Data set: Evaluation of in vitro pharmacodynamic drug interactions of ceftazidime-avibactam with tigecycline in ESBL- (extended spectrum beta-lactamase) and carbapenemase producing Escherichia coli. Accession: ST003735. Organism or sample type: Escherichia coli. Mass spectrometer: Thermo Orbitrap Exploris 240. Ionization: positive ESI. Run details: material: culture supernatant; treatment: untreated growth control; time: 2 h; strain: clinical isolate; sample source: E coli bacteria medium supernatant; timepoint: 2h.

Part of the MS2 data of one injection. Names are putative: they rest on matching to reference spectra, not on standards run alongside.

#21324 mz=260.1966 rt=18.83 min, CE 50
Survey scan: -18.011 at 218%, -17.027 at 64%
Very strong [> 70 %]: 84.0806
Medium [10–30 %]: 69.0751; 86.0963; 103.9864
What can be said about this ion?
Ion formula C12H26N3O3+; adduct and structure open. Likely class: Carboxylic acids and derivatives. Confidence 0.97.
Peaks: 84.0806 = C5H10N+ | 86.0963 = C5H12N+

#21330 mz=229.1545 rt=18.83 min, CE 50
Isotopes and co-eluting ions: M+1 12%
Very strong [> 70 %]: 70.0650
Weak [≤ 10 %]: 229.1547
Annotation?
Ion formula C11H21N2O3+; adduct and structure open. Confidence 0.95.
Possible structures for C11H20N2O3 [M+H]+ (probability): Pro-ile, CCC(C)C(NC(=O)C1CCCN1)C(=O)O (0.11) | other (0.89)
Peaks: 70.0650 = C4H8N+ | 229.1547 = C11H21N2O3+ precursor

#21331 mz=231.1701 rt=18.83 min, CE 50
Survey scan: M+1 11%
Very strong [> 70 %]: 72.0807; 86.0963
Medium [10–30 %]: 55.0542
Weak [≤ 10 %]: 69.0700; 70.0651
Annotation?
Tentative: ValylIsoleucine (C11H22N2O3, [M+H]+), CCC(C)C(NC(=O)C(N)C(C)C)C(=O)O, or a close isomer. Class: Organic acids and derivatives > Carboxylic acids and derivatives.
Peaks: 55.0542 = C4H7+ | 70.0651 = C4H8N+ | 72.0807 = C4H10N+ | 86.0963 = C5H12N+

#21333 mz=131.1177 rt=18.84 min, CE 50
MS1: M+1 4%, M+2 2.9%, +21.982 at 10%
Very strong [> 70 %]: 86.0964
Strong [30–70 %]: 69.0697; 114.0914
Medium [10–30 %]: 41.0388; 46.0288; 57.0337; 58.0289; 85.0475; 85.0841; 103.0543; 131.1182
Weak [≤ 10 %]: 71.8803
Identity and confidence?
C6H15N2O+; most likely C6H14N2O as [M+H]+. No structure assigned. Likely class: Carboxylic acids and derivatives. Confidence 0.97.
Possible structures for C6H14N2O [M+H]+ (probability): N-(5-aminopentyl)formamide, NCCCCCNC=O (0.45) | other (0.55)
Peaks: 41.0388 = C3H5+ loss of C3H10N2O | 46.0288 = CH4NO+ loss of C5H11N | 57.0337 = C3H5O+ loss of C3H10N2 | 58.0289 = C2H4NO+ loss of C4H11N | 69.0697 = C5H9+ loss of CH6N2O | 86.0964 = C5H12N+ loss of CH3NO | 114.0914 = C6H12NO+ loss of NH3 | 131.1182 = C6H15N2O+ precursor

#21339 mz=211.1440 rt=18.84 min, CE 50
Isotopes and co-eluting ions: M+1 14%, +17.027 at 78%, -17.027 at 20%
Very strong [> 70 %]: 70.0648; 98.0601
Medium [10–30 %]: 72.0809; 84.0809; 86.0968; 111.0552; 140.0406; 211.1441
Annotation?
Ion formula C11H19N2O2+; adduct and structure open. Likely class: Carboxylic acids and derivatives. Confidence 1.00.
Peaks: 70.0648 = C4H8N+ | 72.0809 = C4H10N+ | 84.0809 = C5H10N+ | 86.0968 = C5H12N+ | 98.0601 = C5H8NO+ | 111.0552 = C5H7N2O+ | 211.1441 = C11H19N2O2+ precursor

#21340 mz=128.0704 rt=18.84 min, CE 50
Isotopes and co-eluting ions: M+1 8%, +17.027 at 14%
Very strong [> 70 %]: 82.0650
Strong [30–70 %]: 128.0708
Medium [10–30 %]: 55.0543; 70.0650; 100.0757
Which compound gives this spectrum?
Ion formula C6H10NO2+; adduct and structure open. Confidence 1.00.
Possible structures (probability): O=C(O)C1=NCCCC1 as [M+H]+ (0.31) | Isoguvacine, O=C(O)C1=CCNCC1 as [M+H]+ (0.07) | O=C(O)C1CCC(O)CN1 as [M+H-H2O]+ (0.04) | 4-Methylene-proline, C=C1CNC(C(=O)O)C1 as [M+H]+ (0.04) | other (0.54)
Peaks: 55.0543 = C4H7+ loss of C2H3NO2 | 70.0650 = C4H8N+ loss of C2H2O2 | 82.0650 = C5H8N+ loss of CH2O2 | 100.0757 = C5H10NO+ loss of CO | 128.0708 = C6H10NO2+ precursor

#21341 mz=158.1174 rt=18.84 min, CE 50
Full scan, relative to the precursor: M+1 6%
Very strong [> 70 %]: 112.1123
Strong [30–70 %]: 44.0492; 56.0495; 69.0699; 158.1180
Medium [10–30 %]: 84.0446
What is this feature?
C8H16NO2+; most likely C8H15NO2 as [M+H]+. No structure assigned. Likely class: Carboxylic acids and derivatives. Confidence 0.86.
Possible structures for C8H15NO2 [M+H]+ (probability): azocane-2-carboxylic acid, O=C(O)C1CCCCCCN1 (0.28) | other (0.72)
Peaks: 44.0492 = C2H6N+ | 56.0495 = C3H6N+ | 69.0699 = C5H9+ loss of C3H7NO2 | 84.0446 = C4H6NO+ loss of C4H10O | 112.1123 = C7H14N+ loss of CH2O2 | 158.1180 = C8H16NO2+ precursor

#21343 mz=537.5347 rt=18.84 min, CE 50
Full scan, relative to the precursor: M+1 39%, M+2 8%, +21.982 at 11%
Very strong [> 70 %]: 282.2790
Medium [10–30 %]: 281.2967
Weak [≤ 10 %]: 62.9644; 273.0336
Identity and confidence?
Ion formula C34H69N2O2+; adduct and structure open. Likely class: Fatty Acyls. Confidence 1.00.
Peaks: 282.2790 = C18H36NO+

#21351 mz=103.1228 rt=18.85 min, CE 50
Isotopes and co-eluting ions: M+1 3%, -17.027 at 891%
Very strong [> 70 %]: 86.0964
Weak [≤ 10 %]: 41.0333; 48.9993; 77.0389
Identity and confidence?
C5H15N2+; most likely C5H14N2 as [M+H]+. No structure assigned. Likely class: Organonitrogen compounds. Confidence 0.93.
Possible structures for C5H14N2 [M+H]+ (probability): Cadaverine, NCCCCCN (0.34) | Dimethylaminopropylamine, CN(C)CCCN (0.06) | N-Isopropylethylenediamine, CC(C)NCCN (0.04) | other (0.56)
Peaks: 86.0964 = C5H12N+ loss of NH3

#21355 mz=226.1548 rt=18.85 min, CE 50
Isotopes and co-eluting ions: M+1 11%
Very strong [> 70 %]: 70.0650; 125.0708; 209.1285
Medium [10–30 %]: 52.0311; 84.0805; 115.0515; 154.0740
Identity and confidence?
C11H20N3O2+; most likely C11H19N3O2 as [M+H]+. No structure assigned. Confidence 0.82.
Possible structures for C11H19N3O2 [M+H]+ (probability): NCCCCC1NC(=O)C2CCCN2C1=O (0.30) | other (0.70)
Peaks: 70.0650 = C4H8N+ | 84.0805 = C5H10N+ | 125.0708 = C6H9N2O+ | 154.0740 = C7H10N2O2+• | 209.1285 = C11H17N2O2+ loss of NH3

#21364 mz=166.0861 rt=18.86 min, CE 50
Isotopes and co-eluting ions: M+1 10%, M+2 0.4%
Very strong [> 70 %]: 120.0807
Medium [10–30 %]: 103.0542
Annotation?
[M+H]+ of Phenylalanine (C9H11NO2); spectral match. NC(Cc1ccccc1)C(=O)O.
Peaks: 103.0542 = C8H7+ loss of CH5NO2 | 120.0807 = C8H10N+ loss of CH2O2

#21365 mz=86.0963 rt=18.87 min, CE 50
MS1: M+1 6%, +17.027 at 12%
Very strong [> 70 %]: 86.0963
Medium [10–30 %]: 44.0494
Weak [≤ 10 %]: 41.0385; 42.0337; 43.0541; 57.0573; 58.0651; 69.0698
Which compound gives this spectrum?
Ion formula C5H12N+; adduct and structure open. Confidence 1.00.
Peaks: 41.0385 = C3H5+ loss of C2H7N | 42.0337 = C2H4N+ loss of C3H8 | 43.0541 = C3H7+ loss of C2H5N | 44.0494 = C2H6N+ loss of C3H6 | 58.0651 = C3H8N+ loss of C2H4 | 69.0698 = C5H9+ loss of NH3 | 86.0963 = C5H12N+ precursor

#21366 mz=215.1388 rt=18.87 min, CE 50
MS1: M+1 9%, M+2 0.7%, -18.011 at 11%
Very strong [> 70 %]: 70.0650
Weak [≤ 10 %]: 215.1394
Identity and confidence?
C10H19N2O3+; most likely C10H18N2O3 as [M+H]+. No structure assigned. Likely class: Carboxylic acids and derivatives. Confidence 0.98.
Possible structures for C10H18N2O3 [M+H]+ (probability): H-Pro-Val-OH, CC(C)C(NC(=O)C1CCCN1)C(=O)O (0.26) | other (0.74)
Peaks: 70.0650 = C4H8N+ | 215.1394 = C10H19N2O3+ precursor

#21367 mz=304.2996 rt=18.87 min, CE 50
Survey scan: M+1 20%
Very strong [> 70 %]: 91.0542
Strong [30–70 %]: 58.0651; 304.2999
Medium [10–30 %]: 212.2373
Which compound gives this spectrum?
Ion formula C21H38N+; adduct and structure open. Likely class: Benzene and substituted derivatives. Confidence 1.00.
Peaks: 58.0651 = C3H8N+ | 91.0542 = C7H7+ | 212.2373 = C14H30N+ loss of C7H8 | 304.2999 = C21H38N+ precursor

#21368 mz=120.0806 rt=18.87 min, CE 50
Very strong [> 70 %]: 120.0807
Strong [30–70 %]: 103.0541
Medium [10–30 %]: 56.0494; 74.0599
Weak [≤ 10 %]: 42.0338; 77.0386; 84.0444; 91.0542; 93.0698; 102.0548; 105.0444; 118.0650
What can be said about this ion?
Ion formula C8H10N+; adduct and structure open. May be an in-source fragment. Confidence 1.00.
Peaks: 56.0494 = C3H6N+ loss of C5H4 | 77.0386 = C6H5+ loss of C2H5N | 91.0542 = C7H7+ loss of CH3N | 93.0698 = C7H9+ loss of HCN | 103.0541 = C8H7+ loss of NH3 | 120.0807 = C8H10N+ precursor

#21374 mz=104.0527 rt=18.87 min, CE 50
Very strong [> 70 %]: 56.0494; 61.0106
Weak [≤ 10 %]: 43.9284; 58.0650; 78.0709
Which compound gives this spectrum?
C4H10NS+; most likely C4H9NS as [M+H]+. No structure assigned. Confidence 0.94.
Possible structures for C4H9NS [M+H]+ (probability): CSCCC=N (in silico) (0.17) | 1-(methylsulfanylmethyl)aziridine, CSCN1CC1 (0.10) | N-(methylsulfanylmethyl)ethenamine, C=CNCSC (0.05) | other (0.68)
Peaks: 56.0494 = C3H6N+ loss of CH4S | 58.0650 = C3H8N+ loss of CH2S | 61.0106 = C2H5S+ loss of C2H5N

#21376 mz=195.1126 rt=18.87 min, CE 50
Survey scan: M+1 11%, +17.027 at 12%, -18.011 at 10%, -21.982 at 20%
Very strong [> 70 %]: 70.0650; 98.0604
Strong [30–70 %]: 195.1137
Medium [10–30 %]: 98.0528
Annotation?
Ion formula C10H15N2O2+; adduct and structure open. Confidence 0.99.
Peaks: 70.0650 = C4H8N+ | 98.0604 = C5H8NO+ loss of C5H7NO | 195.1137 = C10H15N2O2+ precursor

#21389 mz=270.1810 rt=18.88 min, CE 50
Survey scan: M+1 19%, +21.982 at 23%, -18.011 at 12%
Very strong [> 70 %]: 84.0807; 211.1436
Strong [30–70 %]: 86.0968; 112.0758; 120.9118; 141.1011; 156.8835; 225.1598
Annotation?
Ion formula C13H24N3O3+; adduct and structure open. Likely class: Carboxylic acids and derivatives. Confidence 0.94.
Peaks: 84.0807 = C5H10N+ | 86.0968 = C5H12N+ | 112.0758 = C6H10NO+ | 211.1436 = C11H19N2O2+ loss of C2H5NO | 225.1598 = C12H21N2O2+ loss of CH3NO

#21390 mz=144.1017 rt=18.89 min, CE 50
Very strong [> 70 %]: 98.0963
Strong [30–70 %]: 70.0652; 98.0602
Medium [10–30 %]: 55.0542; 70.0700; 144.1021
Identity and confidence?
Ion formula C7H14NO2+; adduct and structure open. Confidence 1.00.
Peaks: 55.0542 = C4H7+ loss of C3H7NO2 | 70.0652 = C4H8N+ loss of C3H6O2 | 98.0602 = C5H8NO+ loss of C2H6O | 98.0963 = C6H12N+ loss of CH2O2 | 144.1021 = C7H14NO2+ precursor

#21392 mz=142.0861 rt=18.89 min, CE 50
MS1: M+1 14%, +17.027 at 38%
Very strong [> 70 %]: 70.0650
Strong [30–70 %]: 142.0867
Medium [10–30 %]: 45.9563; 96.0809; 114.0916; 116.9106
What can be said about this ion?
Ion formula C7H12NO2+; adduct and structure open. Confidence 1.00.
Possible structures for C7H11NO2 [M+H]+ (probability): CC1OC(=O)C2CCCN12 (0.18) | other (0.82)
Peaks: 70.0650 = C4H8N+ loss of C3H4O2 | 96.0809 = C6H10N+ loss of CH2O2 | 114.0916 = C6H12NO+ loss of CO | 142.0867 = C7H12NO2+ precursor

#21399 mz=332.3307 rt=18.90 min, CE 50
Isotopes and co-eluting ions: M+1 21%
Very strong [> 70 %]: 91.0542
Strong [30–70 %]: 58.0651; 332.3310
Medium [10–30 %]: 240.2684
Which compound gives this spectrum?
Benzyl-dimethyl-tetradecylammonium, CCCCCCCCCCCCCC[N+](C)(C)Cc1ccccc1 or a close isomer (C23H42N, [M]+). Likely class: Benzene and substituted derivatives. Confidence 0.97.
Possible structures for C23H42N [M]+ (probability): Benzyl-dimethyl-tetradecylammonium, CCCCCCCCCCCCCC[N+](C)(C)Cc1ccccc1 (0.97) | other (0.03)
Peaks: 58.0651 = C3H8N+ | 91.0542 = C7H7+ | 240.2684 = C16H34N+ loss of C7H8 | 332.3310 = C23H42N+ precursor

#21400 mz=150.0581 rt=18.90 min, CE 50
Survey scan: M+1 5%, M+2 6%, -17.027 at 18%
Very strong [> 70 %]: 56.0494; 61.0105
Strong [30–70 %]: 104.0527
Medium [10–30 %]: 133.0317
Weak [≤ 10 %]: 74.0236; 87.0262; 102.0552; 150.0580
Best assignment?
[M+H]+, C5H11NO2S, CSCCC(N)C(=O)O, Methionine [level 2]. Class: Organic acids and derivatives / Carboxylic acids and derivatives.
Peaks: 56.0494 = C3H6N+ loss of C2H6O2S | 61.0105 = C2H5S+ loss of C3H7NO2 | 74.0236 = C2H4NO2+ loss of C3H8S | 87.0262 = C4H7S+ loss of CH5NO2 | 102.0552 = C4H8NO2+ loss of CH4S | 104.0527 = C4H10NS+ loss of CH2O2 | 133.0317 = C5H9O2S+ loss of NH3 | 150.0580 = C5H12NO2S+ precursor
